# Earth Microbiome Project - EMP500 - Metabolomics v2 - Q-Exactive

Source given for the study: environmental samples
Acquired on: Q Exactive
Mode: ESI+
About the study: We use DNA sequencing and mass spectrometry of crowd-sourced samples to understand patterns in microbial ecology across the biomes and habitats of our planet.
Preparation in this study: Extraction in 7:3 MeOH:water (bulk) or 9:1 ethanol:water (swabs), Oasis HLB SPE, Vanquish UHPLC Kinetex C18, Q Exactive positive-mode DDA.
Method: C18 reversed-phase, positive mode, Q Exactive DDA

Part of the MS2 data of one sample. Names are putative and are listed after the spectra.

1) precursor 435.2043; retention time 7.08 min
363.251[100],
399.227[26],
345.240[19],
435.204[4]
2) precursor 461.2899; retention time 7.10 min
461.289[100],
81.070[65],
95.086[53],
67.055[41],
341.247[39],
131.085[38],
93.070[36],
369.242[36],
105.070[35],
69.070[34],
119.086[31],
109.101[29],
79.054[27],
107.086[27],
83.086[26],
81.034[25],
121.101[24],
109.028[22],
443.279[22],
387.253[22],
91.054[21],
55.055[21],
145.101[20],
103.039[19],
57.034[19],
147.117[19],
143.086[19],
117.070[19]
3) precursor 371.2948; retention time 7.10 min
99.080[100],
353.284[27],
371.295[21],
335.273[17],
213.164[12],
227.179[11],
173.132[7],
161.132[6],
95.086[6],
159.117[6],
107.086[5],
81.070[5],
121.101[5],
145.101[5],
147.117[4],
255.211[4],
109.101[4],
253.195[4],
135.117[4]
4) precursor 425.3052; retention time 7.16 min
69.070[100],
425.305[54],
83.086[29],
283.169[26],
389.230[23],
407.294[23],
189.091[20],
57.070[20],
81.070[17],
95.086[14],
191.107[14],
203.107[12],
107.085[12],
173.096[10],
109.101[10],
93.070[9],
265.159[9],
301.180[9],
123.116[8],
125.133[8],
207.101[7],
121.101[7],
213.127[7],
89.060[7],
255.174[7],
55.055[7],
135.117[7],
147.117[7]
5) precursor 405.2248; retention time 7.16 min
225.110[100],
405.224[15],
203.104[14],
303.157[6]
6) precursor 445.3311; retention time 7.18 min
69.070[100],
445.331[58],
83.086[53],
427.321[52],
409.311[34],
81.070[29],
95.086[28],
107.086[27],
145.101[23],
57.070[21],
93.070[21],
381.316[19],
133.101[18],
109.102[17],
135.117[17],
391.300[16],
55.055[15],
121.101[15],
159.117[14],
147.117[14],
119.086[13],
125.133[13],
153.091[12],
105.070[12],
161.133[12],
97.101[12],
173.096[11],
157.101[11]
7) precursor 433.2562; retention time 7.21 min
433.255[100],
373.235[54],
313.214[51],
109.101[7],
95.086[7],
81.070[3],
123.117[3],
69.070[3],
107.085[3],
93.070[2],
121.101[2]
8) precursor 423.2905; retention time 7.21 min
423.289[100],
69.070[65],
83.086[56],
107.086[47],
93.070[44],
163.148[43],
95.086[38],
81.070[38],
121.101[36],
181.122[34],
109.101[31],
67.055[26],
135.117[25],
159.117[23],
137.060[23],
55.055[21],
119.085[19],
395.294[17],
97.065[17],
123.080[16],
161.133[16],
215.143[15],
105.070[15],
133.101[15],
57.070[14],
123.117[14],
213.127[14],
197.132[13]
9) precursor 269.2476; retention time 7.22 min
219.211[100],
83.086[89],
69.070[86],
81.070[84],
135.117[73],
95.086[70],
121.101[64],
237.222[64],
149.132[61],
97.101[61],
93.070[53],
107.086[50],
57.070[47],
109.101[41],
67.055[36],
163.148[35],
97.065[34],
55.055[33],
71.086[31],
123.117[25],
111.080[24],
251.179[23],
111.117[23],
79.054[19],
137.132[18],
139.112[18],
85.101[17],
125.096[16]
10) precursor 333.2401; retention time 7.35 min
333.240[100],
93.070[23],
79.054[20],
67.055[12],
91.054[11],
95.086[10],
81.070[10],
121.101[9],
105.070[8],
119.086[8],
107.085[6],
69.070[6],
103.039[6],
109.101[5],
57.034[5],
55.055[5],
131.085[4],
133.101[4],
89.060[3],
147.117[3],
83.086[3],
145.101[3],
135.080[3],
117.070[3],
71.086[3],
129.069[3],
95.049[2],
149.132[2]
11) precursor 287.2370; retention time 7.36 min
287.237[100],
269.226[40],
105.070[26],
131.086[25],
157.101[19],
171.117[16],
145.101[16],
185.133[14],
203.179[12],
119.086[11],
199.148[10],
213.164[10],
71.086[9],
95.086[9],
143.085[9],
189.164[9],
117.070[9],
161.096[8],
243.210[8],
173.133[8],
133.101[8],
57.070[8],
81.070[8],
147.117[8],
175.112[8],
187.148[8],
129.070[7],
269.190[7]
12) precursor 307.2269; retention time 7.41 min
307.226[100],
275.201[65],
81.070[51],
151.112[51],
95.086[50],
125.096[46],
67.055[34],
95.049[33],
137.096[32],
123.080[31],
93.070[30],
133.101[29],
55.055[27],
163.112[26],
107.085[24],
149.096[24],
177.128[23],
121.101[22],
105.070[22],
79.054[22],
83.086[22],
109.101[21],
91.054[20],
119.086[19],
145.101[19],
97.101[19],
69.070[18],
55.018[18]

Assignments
1 (435.2043): Not annotated.
2 (461.2899): Composition C27H41O6+; not identified further. (p = 0.97).
Assigned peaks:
  55.055 C4H7+
  57.034 C3H5O+
  67.055 C5H7+
  69.070 C5H9+
  79.054 C6H7+
  81.034 C5H5O+
  81.070 C6H9+
  83.086 C6H11+
  91.054 C7H7+
  93.070 C7H9+
  95.086 C7H11+
  103.039 C4H7O3+
  105.070 C8H9+
  107.086 C8H11+
  109.028 C6H5O2+
  109.101 C8H13+
  117.070 C9H9+
  119.086 C9H11+
  143.086 C11H11+
  341.247 C23H33O2+ (loss of C4H8O4)
  369.242 C24H33O3+ (loss of C3H8O3)
  387.253 C24H35O4+ (loss of C3H6O2)
  443.279 C27H39O5+ (loss of H2O)
  461.289 precursor
3 (371.2948): Composition C25H39O2+; not identified further.
Possible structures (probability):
  CC(=O)CCC(C)C1CCC2=C3CCC4CC(O)CCC4(C)C3CC(O)C21C as [M+H-H2O]+ (0.10)
  CC(=O)CCC(C)C1CCC2C3C(O)CC4CC(=O)CCC4(C)C3CCC12C as [M+H-H2O]+ (0.08)
  26,27-dinor-3,6,12-trihydroxy-5-cholestan-24-one, CC(=O)CCC(C)C1CCC2C3C(O)CC4CC(O)CCC4(C)C3CC(O)C12C as [M+H-2H2O]+ (0.08)
  CC(C=O)CC(C)C1CCC2C3C(O)CC4CC(O)CCC4(C)C3CC(O)C12C as [M+H-2H2O]+ (0.04)
  CC(=O)CCC(C)C1=CCC2C3CC=C4CC(O)CCC4(C)C3CCC12C as [M+H]+ (0.03)
  not listed (0.67)
Assigned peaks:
  81.070 C6H9+
  95.086 C7H11+
  99.080 C6H11O+
  107.086 C8H11+
  109.101 C8H13+
  159.117 C12H15+
  161.132 C12H17+
  173.132 C13H17+ (loss of C12H22O2)
  213.164 C16H21+ (loss of C9H18O2)
  227.179 C17H23+ (loss of C8H16O2)
  253.195 C19H25+ (loss of C6H14O2)
  255.211 C19H27+ (loss of C6H12O2)
  335.273 C25H35+ (loss of 2 H2O)
  353.284 C25H37O+ (loss of H2O)
  371.295 precursor
4 (425.3052): Composition C28H41O3+; not identified further.
Assigned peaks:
  55.055 C4H7+
  57.070 C4H9+
  69.070 C5H9+
  81.070 C6H9+
  83.086 C6H11+
  93.070 C7H9+
  95.086 C7H11+
  107.085 C8H11+
  109.101 C8H13+
  123.116 C9H15+
  125.133 C9H17+
  173.096 C12H13O+
  189.091 C12H13O2+
  191.107 C12H15O2+
  203.107 C13H15O2+
  207.101 C12H15O3+
  213.127 C15H17O+
  255.174 C18H23O+ (loss of C10H18O2)
  265.159 C19H21O+ (loss of C9H20O2)
  283.169 C19H23O2+ (loss of C9H18O)
  301.180 C19H25O3+ (loss of C9H16)
  407.294 C28H39O2+ (loss of H2O)
  425.305 precursor
5 (405.2248): C21H34NaO6+; most likely C21H34O6 as [M+Na]+. No structure assigned. (p = 0.98).
Assigned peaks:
  203.104 C11H16NaO2+
  225.110 C10H18NaO4+ (loss of C11H16O2)
  303.157 C16H24NaO4+ (loss of C5H10O2)
  405.224 precursor
6 (445.3311): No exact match. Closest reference: cholestan-6-oxo-3,5-diol (LMST01010126), CC(C)CCCC(C)C1CCC2C3CC(=O)C4(O)CC(O)CCC4(C)C3CCC12C ([M+H-H2O]+ 401.3414), shifted by +43.9898 (+CO2). That gives C28H45O4+. The formula is firmer than the structure.
Assigned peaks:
  55.055 C4H7+
  57.070 C4H9+
  69.070 C5H9+
  81.070 C6H9+
  83.086 C6H11+
  93.070 C7H9+
  95.086 C7H11+
  97.101 C7H13+
  105.070 C8H9+
  107.086 C8H11+
  109.102 C8H13+
  119.086 C9H11+
  153.091 C9H13O2+
  157.101 C12H13+
  159.117 C12H15+
  161.133 C12H17+
  409.311 C28H41O2+ (loss of 2 H2O)
  427.321 C28H43O3+ (loss of H2O)
  445.331 precursor
7 (433.2562): C23H38NaO6+; most likely C23H38O6 as [M+Na]+. No structure assigned.
Assigned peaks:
  69.070 C5H9+
  81.070 C6H9+
  93.070 C7H9+
  95.086 C7H11+
  107.085 C8H11+
  109.101 C8H13+
  123.117 C9H15+
  313.214 C19H30NaO2+ (loss of C4H8O4)
  373.235 C21H34NaO4+ (loss of C2H4O2)
  433.255 precursor
8 (423.2905): Level 3: related to the [M+H-H2O]+ ion of enoxolone, CC1(C(=O)O)CCC2(C)CCC3(C)C(=CC(=O)C4C5(C)CCC(O)C(C)(C)C5CCC43C)C2C1, with -C2H6 (-30.0470 Da). That gives C28H39O3+. Treat the relationship as a lead only.
Assigned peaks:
  55.055 C4H7+
  67.055 C5H7+
  69.070 C5H9+
  81.070 C6H9+
  83.086 C6H11+
  93.070 C7H9+
  95.086 C7H11+
  105.070 C8H9+
  107.086 C8H11+
  109.101 C8H13+
  119.085 C9H11+
  123.117 C9H15+
  159.117 C12H15+
  161.133 C12H17+
  163.148 C12H19+
  423.289 precursor
9 (269.2476): Composition C17H33O2+; not identified further.
Possible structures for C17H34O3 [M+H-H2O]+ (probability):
  methyl 7-hydroxyhexadecanoate, CCCCCCCCCC(O)CCCCCC(=O)OC (0.07)
  methyl 10-hydroxyhexadecanoate, CCCCCCC(O)CCCCCCCCC(=O)OC (0.07)
  methyl 8-hydroxyhexadecanoate, CCCCCCCCC(O)CCCCCCC(=O)OC (0.06)
  methyl 6-hydroxyhexadecanoate, CCCCCCCCCCC(O)CCCCC(=O)OC (0.05)
  methyl 9-hydroxyhexadecanoate, CCCCCCCC(O)CCCCCCCC(=O)OC (0.03)
  not listed (0.72)
Assigned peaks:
  55.055 C4H7+
  57.070 C4H9+
  67.055 C5H7+
  69.070 C5H9+
  71.086 C5H11+ (loss of C12H22O2)
  79.054 C6H7+ (loss of C11H26O2)
  81.070 C6H9+ (loss of C11H24O2)
  83.086 C6H11+ (loss of C11H22O2)
  85.101 C6H13+ (loss of C11H20O2)
  93.070 C7H9+ (loss of C10H24O2)
  95.086 C7H11+ (loss of C10H22O2)
  97.065 C6H9O+ (loss of C11H24O)
  97.101 C7H13+ (loss of C10H20O2)
  107.086 C8H11+ (loss of C9H22O2)
  109.101 C8H13+ (loss of C9H20O2)
  111.080 C7H11O+ (loss of C10H22O)
  111.117 C8H15+ (loss of C9H18O2)
  123.117 C9H15+ (loss of C8H18O2)
  125.096 C8H13O+ (loss of C9H20O)
  137.132 C10H17+ (loss of C7H16O2)
  139.112 C9H15O+ (loss of C8H18O)
  219.211 C16H27+ (loss of CH6O2)
  237.222 C16H29O+ (loss of CH4O)
10 (333.2401): Composition C19H34NaO3+; not identified further. Another ion of the same compound would help confirm this. (p = 0.98).
Assigned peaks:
  55.055 C4H7+
  57.034 C3H5O+
  67.055 C5H7+
  69.070 C5H9+
  71.086 C5H11+
  79.054 C6H7+
  81.070 C6H9+
  83.086 C6H11+
  91.054 C7H7+
  93.070 C7H9+
  95.049 C6H7O+
  95.086 C7H11+
  103.039 C4H7O3+
  105.070 C8H9+
  107.085 C8H11+
  109.101 C8H13+
  117.070 C9H9+
  119.086 C9H11+
  129.069 C10H9+
  135.080 C9H11O+ (loss of C10H23NaO2)
  149.132 C11H17+ (loss of C8H17NaO3)
  333.240 precursor
11 (287.2370): Composition C20H31O+; not identified further. (p = 1.00).
Assigned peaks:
  57.070 C4H9+
  71.086 C5H11+
  81.070 C6H9+
  95.086 C7H11+ (loss of C13H20O)
  105.070 C8H9+ (loss of C12H22O)
  117.070 C9H9+ (loss of C11H22O)
  119.086 C9H11+ (loss of C11H20O)
  129.070 C10H9+ (loss of C10H22O)
  143.085 C11H11+ (loss of C9H20O)
  157.101 C12H13+ (loss of C8H18O)
  161.096 C11H13O+ (loss of C9H18)
  171.117 C13H15+ (loss of C7H16O)
  173.133 C13H17+ (loss of C7H14O)
  175.112 C12H15O+ (loss of C8H16)
  185.133 C14H17+ (loss of C6H14O)
  187.148 C14H19+ (loss of C6H12O)
  189.164 C14H21+ (loss of C6H10O)
  199.148 C15H19+ (loss of C5H12O)
  203.179 C15H23+ (loss of C5H8O)
  213.164 C16H21+ (loss of C4H10O)
  243.210 C18H27+ (loss of C2H4O)
  269.226 C20H29+ (loss of H2O)
  287.237 precursor
12 (307.2269): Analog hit: FA 18:3;O2 | [M+H-H2O]+ | delta +14.0157 | +CH2. That gives C19H31O3+. Reads as one more CH2 (methylated form or homolog). The formula is firmer than the structure.
Assigned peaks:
  55.018 C3H3O+
  55.055 C4H7+
  67.055 C5H7+
  69.070 C5H9+
  79.054 C6H7+
  81.070 C6H9+
  83.086 C6H11+
  91.054 C7H7+
  93.070 C7H9+
  95.049 C6H7O+
  95.086 C7H11+
  97.101 C7H13+
  105.070 C8H9+
  107.085 C8H11+
  109.101 C8H13+ (loss of C11H18O3)
  119.086 C9H11+ (loss of C10H20O3)
  123.080 C8H11O+ (loss of C11H20O2)
  125.096 C8H13O+ (loss of C11H18O2)
  137.096 C9H13O+ (loss of C10H18O2)
  149.096 C10H13O+ (loss of C9H18O2)
  151.112 C10H15O+ (loss of C9H16O2)
  163.112 C11H15O+ (loss of C8H16O2)
  177.128 C12H17O+ (loss of C7H14O2)
  275.201 C18H27O2+ (loss of CH4O)
  307.226 precursor
